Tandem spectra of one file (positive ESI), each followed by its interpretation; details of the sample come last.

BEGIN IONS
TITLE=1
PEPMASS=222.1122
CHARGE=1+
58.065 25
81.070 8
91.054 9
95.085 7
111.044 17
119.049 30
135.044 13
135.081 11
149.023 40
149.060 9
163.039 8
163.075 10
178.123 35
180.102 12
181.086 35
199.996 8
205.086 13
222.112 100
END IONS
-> Ion formula C12H16NO3+; adduct and structure open. RT 0.7 min.

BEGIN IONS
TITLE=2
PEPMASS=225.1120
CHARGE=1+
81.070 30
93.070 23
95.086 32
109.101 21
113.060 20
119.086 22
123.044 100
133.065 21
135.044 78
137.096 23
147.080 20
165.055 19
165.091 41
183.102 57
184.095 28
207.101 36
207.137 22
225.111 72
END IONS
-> Likely formula C12H16O4 ([M+H]+, ion C12H17O4+). RT 1.0 min.

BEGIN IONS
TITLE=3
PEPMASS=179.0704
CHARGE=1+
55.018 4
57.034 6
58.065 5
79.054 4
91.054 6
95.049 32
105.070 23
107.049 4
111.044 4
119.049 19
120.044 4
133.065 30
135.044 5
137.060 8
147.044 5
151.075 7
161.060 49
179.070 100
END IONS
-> Likely formula C10H10O3 ([M+H]+, ion C10H11O3+). RT 1.1 min.

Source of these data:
Instrument: Q Exactive
This injection: method: C18 reverse phase, positive ESI, Q Exactive; extract: ethyl acetate; material: altertoxin II; run type: standard
Title: Chemical and Genetic Fungal Diversity
